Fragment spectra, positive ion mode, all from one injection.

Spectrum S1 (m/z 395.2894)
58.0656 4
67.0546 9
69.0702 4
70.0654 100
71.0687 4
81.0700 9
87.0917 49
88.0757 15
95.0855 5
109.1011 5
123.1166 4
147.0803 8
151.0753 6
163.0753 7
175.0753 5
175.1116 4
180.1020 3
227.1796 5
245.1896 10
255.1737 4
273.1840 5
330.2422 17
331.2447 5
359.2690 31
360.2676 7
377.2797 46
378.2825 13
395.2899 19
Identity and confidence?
Composition C22H39N2O4+; not identified further. Observed at 3.8 min.
Assigned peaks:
395.2899 = C22H39N2O4+ precursor
377.2797 = C22H37N2O3+ (H2O lost)
359.2690 = C22H35N2O2+ (2 H2O lost)
330.2422 = C21H32NO2+ (CH7NO2 lost)
245.1896 = C17H25O+
175.0753 = C11H11O2+
163.0753 = C10H11O2+
151.0753 = C9H11O2+
147.0803 = C10H11O+
123.1166 = C9H15+
109.1011 = C8H13+
95.0855 = C7H11+
88.0757 = C4H10NO+
87.0917 = C4H11N2+
81.0700 = C6H9+
70.0654 = C4H8N+
67.0546 = C5H7+

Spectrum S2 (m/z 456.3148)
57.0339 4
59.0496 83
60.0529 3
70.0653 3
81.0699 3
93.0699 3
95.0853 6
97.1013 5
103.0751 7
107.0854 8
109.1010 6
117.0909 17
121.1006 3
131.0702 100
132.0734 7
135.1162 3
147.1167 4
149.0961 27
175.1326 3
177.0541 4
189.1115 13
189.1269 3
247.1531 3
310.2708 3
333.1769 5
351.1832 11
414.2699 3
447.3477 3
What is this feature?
Ion C21H46NO9+, likely [M+NH4]+ of C21H42O9; structure open. Observed at 3.8 min.
Possible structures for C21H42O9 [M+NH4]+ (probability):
CC(O)COC(C)COC(C)COC(C)COC(C)COC(C)COC(C)C(=O)O (in silico) (0.14)
something else (0.86)
Assigned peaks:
189.1115 = C9H17O4+
149.0961 = C10H13O+
131.0702 = C6H11O3+
117.0909 = C6H13O2+
109.1010 = C8H13+
107.0854 = C8H11+
103.0751 = C5H11O2+
97.1013 = C7H13+
95.0853 = C7H11+
59.0496 = C3H7O+

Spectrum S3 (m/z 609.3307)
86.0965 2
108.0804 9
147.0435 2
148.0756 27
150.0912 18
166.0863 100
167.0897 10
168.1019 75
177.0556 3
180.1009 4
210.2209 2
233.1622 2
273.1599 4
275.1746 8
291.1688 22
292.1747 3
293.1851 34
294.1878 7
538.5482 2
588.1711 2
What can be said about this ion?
Composition C33H45N4O7+; not identified further. Observed at 3.8 min.
Assigned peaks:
293.1851 = C16H25N2O3+
291.1688 = C16H23N2O3+
275.1746 = C16H23N2O2+
273.1599 = C16H21N2O2+
180.1009 = C10H14NO2+
168.1019 = C9H14NO2+
166.0863 = C9H12NO2+
150.0912 = C9H12NO+
148.0756 = C9H10NO+
108.0804 = C7H10N+

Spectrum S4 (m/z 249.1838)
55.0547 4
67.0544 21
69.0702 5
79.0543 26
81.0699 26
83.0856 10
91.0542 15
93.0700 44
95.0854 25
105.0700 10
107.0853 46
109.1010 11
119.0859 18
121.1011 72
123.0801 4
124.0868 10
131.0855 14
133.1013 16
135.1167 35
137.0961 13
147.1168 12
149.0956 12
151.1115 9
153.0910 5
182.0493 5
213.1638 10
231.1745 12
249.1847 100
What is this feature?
Composition C16H25O2+; not identified further. Observed at 3.8 min.
Assigned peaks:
249.1847 = C16H25O2+ precursor
231.1745 = C16H23O+ (H2O lost)
213.1638 = C16H21+ (2 H2O lost)
153.0910 = C9H13O2+ (C7H12 lost)
151.1115 = C10H15O+ (C6H10O lost)
149.0956 = C10H13O+
147.1168 = C11H15+
137.0961 = C9H13O+
135.1167 = C10H15+
133.1013 = C10H13+
131.0855 = C10H11+
123.0801 = C8H11O+
121.1011 = C9H13+
119.0859 = C9H11+
109.1010 = C8H13+
107.0853 = C8H11+
105.0700 = C8H9+
95.0854 = C7H11+
93.0700 = C7H9+
91.0542 = C7H7+
83.0856 = C6H11+
81.0699 = C6H9+
79.0543 = C6H7+
69.0702 = C5H9+
67.0544 = C5H7+
55.0547 = C4H7+

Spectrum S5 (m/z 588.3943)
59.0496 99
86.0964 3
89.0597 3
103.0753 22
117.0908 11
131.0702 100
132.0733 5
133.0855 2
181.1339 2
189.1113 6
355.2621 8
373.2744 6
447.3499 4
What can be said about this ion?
No annotation. Observed at 3.8 min.

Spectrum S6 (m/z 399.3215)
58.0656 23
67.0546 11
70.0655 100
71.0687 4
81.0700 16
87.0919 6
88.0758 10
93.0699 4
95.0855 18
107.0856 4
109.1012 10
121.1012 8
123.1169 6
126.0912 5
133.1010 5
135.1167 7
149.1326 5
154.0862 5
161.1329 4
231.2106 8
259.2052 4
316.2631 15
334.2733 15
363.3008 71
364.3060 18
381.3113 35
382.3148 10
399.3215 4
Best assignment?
Ion C22H43N2O4+, likely [M+H]+ of C22H42N2O4; structure open. Observed at 3.9 min.
Assigned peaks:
399.3215 = C22H43N2O4+ precursor
381.3113 = C22H41N2O3+ (H2O lost)
363.3008 = C22H39N2O2+ (2 H2O lost)
334.2733 = C21H36NO2+ (CH7NO2 lost)
316.2631 = C21H34NO+ (CH9NO3 lost)
161.1329 = C12H17+
154.0862 = C8H12NO2+
149.1326 = C11H17+
135.1167 = C10H15+
133.1010 = C10H13+
126.0912 = C7H12NO+
123.1169 = C9H15+
121.1012 = C9H13+
109.1012 = C8H13+
107.0856 = C8H11+
95.0855 = C7H11+
93.0699 = C7H9+
88.0758 = C4H10NO+
87.0919 = C4H11N2+
81.0700 = C6H9+
70.0655 = C4H8N+
67.0546 = C5H7+
58.0656 = C3H8N+

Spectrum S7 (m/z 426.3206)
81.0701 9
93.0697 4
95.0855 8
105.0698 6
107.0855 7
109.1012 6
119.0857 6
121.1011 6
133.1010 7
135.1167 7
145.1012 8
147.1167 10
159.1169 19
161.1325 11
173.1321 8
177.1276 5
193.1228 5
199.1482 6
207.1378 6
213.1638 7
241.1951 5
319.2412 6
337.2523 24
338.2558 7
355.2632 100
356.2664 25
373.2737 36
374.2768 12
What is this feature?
[M+NH4]+ of C24H40O5. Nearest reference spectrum cholic acid, CC(CCC(=O)O)C1CCC2C3C(O)CC4CC(O)CCC4(C)C3CC(O)C12C; the fit is partial, so an isomer is as likely. Observed at 3.9 min.
Assigned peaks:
373.2737 = C24H37O3+ (2 H2O + NH3 lost)
355.2632 = C24H35O2+ (H9NO3 lost)
337.2523 = C24H33O+ (H11NO4 lost)
213.1638 = C16H21+
207.1378 = C13H19O2+
199.1482 = C15H19+
173.1321 = C13H17+
161.1325 = C12H17+
159.1169 = C12H15+
147.1167 = C11H15+
145.1012 = C11H13+
135.1167 = C10H15+
133.1010 = C10H13+
121.1011 = C9H13+
119.0857 = C9H11+
109.1012 = C8H13+
107.0855 = C8H11+
105.0698 = C8H9+
95.0855 = C7H11+
93.0697 = C7H9+
81.0701 = C6H9+

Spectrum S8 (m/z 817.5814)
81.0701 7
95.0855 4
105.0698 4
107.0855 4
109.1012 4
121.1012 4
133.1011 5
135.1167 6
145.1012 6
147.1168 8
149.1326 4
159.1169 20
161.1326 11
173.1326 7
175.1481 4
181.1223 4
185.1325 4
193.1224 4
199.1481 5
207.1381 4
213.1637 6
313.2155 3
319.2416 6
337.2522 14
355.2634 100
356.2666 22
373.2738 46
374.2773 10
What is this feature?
Composition C48H81O10+; not identified further. Class: Steroids and steroid derivatives. Observed at 3.9 min.
Possible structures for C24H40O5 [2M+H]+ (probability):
Muricholic acid, CC(CCC(=O)O)C1CCC2C3C(O)C(O)C4CC(O)CCC4(C)C3CCC12C (0.30)
something else (0.70)
Assigned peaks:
373.2738 = C24H37O3+
355.2634 = C24H35O2+
337.2522 = C24H33O+
319.2416 = C24H31+
213.1637 = C16H21+
199.1481 = C15H19+
193.1224 = C12H17O2+
175.1481 = C13H19+
173.1326 = C13H17+
161.1326 = C12H17+
159.1169 = C12H15+
149.1326 = C11H17+
147.1168 = C11H15+
145.1012 = C11H13+
135.1167 = C10H15+
133.1011 = C10H13+
121.1012 = C9H13+
109.1012 = C8H13+
81.0701 = C6H9+

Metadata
Species: Mus musculus
MS platform: Q Exactive
Study design: Male C57BL/6N mice were exposed to five days of sleep disruption followed by recovery sleep, and fecal metabolomes were compared with control mice at baseline and at days 2 and 4 of recovery. The study asks whether sleep disruption changes the fecal metabolome and microbiome.
Preparation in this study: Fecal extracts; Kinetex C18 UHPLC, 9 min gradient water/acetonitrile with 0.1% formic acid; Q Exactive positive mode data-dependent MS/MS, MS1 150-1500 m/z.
Material: feces
Strain: C57BL/6N
Method: C18 UHPLC, Q Exactive, positive mode
Dataset: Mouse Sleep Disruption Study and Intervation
Keywords: Sleep Disruption
